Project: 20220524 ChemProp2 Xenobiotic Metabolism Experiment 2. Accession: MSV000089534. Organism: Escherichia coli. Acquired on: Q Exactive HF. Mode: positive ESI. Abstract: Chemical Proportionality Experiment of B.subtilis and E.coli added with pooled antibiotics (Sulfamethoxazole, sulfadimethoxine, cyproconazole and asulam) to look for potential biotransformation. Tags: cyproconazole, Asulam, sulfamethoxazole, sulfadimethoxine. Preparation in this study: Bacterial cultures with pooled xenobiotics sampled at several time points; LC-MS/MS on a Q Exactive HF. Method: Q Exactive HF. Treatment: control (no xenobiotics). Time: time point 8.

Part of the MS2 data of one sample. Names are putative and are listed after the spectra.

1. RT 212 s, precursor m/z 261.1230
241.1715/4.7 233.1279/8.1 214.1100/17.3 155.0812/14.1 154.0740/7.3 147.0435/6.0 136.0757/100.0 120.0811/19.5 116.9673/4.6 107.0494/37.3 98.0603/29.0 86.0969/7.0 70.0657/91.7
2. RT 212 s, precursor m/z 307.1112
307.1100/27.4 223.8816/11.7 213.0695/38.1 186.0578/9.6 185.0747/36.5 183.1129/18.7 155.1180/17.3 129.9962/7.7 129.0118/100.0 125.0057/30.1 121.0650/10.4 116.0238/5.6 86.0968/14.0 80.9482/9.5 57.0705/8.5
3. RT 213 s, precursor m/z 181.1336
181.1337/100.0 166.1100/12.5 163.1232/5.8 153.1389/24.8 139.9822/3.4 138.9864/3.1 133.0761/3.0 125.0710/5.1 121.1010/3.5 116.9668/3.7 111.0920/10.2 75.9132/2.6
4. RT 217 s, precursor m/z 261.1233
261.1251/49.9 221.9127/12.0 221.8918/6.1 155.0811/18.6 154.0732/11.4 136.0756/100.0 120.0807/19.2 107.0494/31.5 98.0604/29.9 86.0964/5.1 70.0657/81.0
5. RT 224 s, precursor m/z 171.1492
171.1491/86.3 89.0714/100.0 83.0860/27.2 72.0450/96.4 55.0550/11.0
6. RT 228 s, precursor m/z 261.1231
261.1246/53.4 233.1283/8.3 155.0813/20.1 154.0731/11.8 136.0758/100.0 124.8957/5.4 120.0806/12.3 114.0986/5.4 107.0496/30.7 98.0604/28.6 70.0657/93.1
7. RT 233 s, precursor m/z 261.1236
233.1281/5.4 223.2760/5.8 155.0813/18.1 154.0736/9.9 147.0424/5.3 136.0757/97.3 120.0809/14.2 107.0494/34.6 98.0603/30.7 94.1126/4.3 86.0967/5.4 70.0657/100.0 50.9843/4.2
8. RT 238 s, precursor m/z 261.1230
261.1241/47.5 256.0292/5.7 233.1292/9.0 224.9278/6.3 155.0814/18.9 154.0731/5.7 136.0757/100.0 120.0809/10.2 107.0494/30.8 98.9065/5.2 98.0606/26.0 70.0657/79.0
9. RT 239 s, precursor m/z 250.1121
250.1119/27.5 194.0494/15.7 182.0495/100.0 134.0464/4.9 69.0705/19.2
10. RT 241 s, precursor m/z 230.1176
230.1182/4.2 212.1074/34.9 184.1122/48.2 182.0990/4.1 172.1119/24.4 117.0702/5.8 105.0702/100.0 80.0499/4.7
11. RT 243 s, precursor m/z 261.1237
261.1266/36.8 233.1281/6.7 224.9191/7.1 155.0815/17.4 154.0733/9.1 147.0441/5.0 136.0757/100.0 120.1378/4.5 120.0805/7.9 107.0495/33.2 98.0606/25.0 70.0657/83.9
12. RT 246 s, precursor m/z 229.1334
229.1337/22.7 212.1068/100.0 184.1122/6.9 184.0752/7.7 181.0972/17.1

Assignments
1 (261.1230): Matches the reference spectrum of cyclo(tyrosyl-prolyl). Formula C14H16N2O3, ion [M+H]+, structure O=C1C(Cc2ccc(O)cc2)N=C(O)C2CCCN12.
Peak formulas, by exact mass: 233.1279 C13H17N2O2+ (CO lost); 155.0812 C7H11N2O2+ (piece *C1N=C(O)C2CCCN2C1=O); 147.0435 C9H7O2+ (C5H10N2O lost); 136.0757 C8H10NO+ tyrosine immonium; 107.0494 C7H7O+ hydroxybenzyl; 98.0603 C5H8NO+ (C9H9NO2 lost); 70.0657 C4H8N+ pyrrolinium (proline/pyrrolidine immonium)
2 (307.1112): Best formula C15H18N2O3S as [M+H]+; not identified further.
Peak formulas, by exact mass: 307.1100 C15H19N2O3S+ (precursor); 213.0695 C9H13N2O2S+ (C6H6O lost); 186.0578 C8H12NO2S+ (C7H7NO lost); 185.0747 C8H13N2OS+ (C7H6O2 lost); 183.1129 C9H15N2O2+ (C6H4OS lost); 155.1180 C8H15N2O+ (C7H4O2S lost); 129.9962 C4H4NO2S+ (C11H15NO lost); 129.0118 C4H5N2OS+ (C11H14O2 lost); 125.0057 C6H5OS+ (C9H14N2O2 lost); 121.0650 C8H9O+ (C7H10N2O2S lost); 86.0968 C5H12N+; 57.0705 C4H9+
3 (181.1336): Ion formula C10H17N2O+; adduct and structure open.
Peak formulas, by exact mass: 181.1337 C10H17N2O+ (precursor); 166.1100 C9H14N2O+•; 163.1232 C10H15N2+ (H2O lost); 153.1389 C9H17N2+ (CO lost); 133.0761 C8H9N2+ (C2H8O lost); 125.0710 C6H9N2O+ (C4H8 lost); 121.1010 C9H13+ (CH4N2O lost); 111.0920 C6H11N2+ (C4H6O lost)
4 (261.1233): Level 2: cyclo(tyrosyl-prolyl) | C14H16N2O3 | [M+H]+ | O=C1C(Cc2ccc(O)cc2)N=C(O)C2CCCN12 No standard was run, so an isomer is possible.
Peak formulas, by exact mass: 261.1251 C14H17N2O3+ (precursor); 155.0811 C7H11N2O2+ (piece *C1N=C(O)C2CCCN2C1=O); 154.0732 C7H10N2O2+•; 136.0756 C8H10NO+ tyrosine immonium; 107.0494 C7H7O+ hydroxybenzyl; 98.0604 C5H8NO+ (C9H9NO2 lost); 70.0657 C4H8N+ pyrrolinium (proline/pyrrolidine immonium)
5 (171.1492): Likely formula C9H18N2O ([M+H]+, ion C9H19N2O+).
Peak formulas, by exact mass: 171.1491 C9H19N2O+ (precursor); 89.0714 C3H9N2O+ (C6H10 lost); 83.0860 C6H11+ (C3H8N2O lost); 72.0450 C3H6NO+ (C6H13N lost); 55.0550 C4H7+ (C5H12N2O lost)
Candidates for C9H18N2O [M+H]+, with the chance of each: 3-Cyclohexyl-1,1-dimethylurea, CN(C)C(=O)NC1CCCCC1 (28%); none of these (72%)
6 (261.1231): Putatively cyclo(tyrosyl-prolyl) (C14H16N2O3, [M+H]+): O=C1C(Cc2ccc(O)cc2)N=C(O)C2CCCN12.
Peak formulas, by exact mass: 261.1246 C14H17N2O3+ (precursor); 233.1283 C13H17N2O2+ (CO lost); 155.0813 C7H11N2O2+ (piece *C1N=C(O)C2CCCN2C1=O); 154.0731 C7H10N2O2+•; 136.0758 C8H10NO+ tyrosine immonium; 107.0496 C7H7O+ hydroxybenzyl; 98.0604 C5H8NO+ (C9H9NO2 lost); 70.0657 C4H8N+ pyrrolinium (proline/pyrrolidine immonium)
7 (261.1236): Putatively cyclo(tyrosyl-prolyl) (C14H16N2O3, [M+H]+): O=C1C(Cc2ccc(O)cc2)N=C(O)C2CCCN12.
Peak formulas, by exact mass: 233.1281 C13H17N2O2+ (CO lost); 155.0813 C7H11N2O2+ (piece *C1N=C(O)C2CCCN2C1=O); 136.0757 C8H10NO+ tyrosine immonium; 107.0494 C7H7O+ hydroxybenzyl; 98.0603 C5H8NO+ (C9H9NO2 lost); 70.0657 C4H8N+ pyrrolinium (proline/pyrrolidine immonium)
8 (261.1230): Putatively cyclo(tyrosyl-prolyl) (C14H16N2O3, [M+H]+): O=C1C(Cc2ccc(O)cc2)N=C(O)C2CCCN12.
Peak formulas, by exact mass: 261.1241 C14H17N2O3+ (precursor); 233.1292 C13H17N2O2+ (CO lost); 155.0814 C7H11N2O2+ (piece *C1N=C(O)C2CCCN2C1=O); 136.0757 C8H10NO+ tyrosine immonium; 107.0494 C7H7O+ hydroxybenzyl; 98.0606 C5H8NO+ (C9H9NO2 lost); 70.0657 C4H8N+ pyrrolinium (proline/pyrrolidine immonium)
9 (250.1121): Ion formula C11H16N5S+; adduct and structure open.
Peak formulas, by exact mass: 250.1119 C11H16N5S+ (precursor); 194.0494 C7H8N5S+ (C4H8 lost); 182.0495 C6H8N5S+ (C5H8 lost); 134.0464 C5H4N5+ (C6H12S lost); 69.0705 C5H9+ (C6H7N5S lost)
10 (230.1176): Likely formula C14H15NO2 ([M+H]+, ion C14H16NO2+).
Peak formulas, by exact mass: 230.1182 C14H16NO2+ (precursor); 212.1074 C14H14NO+ (H2O lost); 184.1122 C13H14N+ (CH2O2 lost); 172.1119 C12H14N+ (C2H2O2 lost); 117.0702 C9H9+ (C5H7NO2 lost); 105.0702 C8H9+ (C6H7NO2 lost); 80.0499 C5H6N+ (C9H10O2 lost)
Candidates for C14H15NO2 [M+H]+, with the chance of each: Ganodine, O=Cc1ccc(CO)n1CCc1ccccc1 (30%); O=C(CO)c1cccn1CCc1ccccc1 (in silico) (6%); none of these (64%)
11 (261.1237): [M+H]+ of cyclo(tyrosyl-prolyl) (C14H16N2O3); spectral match. O=C1C(Cc2ccc(O)cc2)N=C(O)C2CCCN12.
Peak formulas, by exact mass: 261.1266 C14H17N2O3+ (precursor); 233.1281 C13H17N2O2+ (CO lost); 155.0815 C7H11N2O2+ (piece *C1N=C(O)C2CCCN2C1=O); 147.0441 C9H7O2+ (C5H10N2O lost); 136.0757 C8H10NO+ tyrosine immonium; 107.0495 C7H7O+ hydroxybenzyl; 98.0606 C5H8NO+ (C9H9NO2 lost); 70.0657 C4H8N+ pyrrolinium (proline/pyrrolidine immonium)
12 (229.1334): Ion formula C14H17N2O+; adduct and structure open.
Peak formulas, by exact mass: 229.1337 C14H17N2O+ (precursor); 212.1068 C14H14NO+ (NH3 lost); 184.1122 C13H14N+ (CH3NO lost); 184.0752 C12H10NO+ (C2H7N lost)
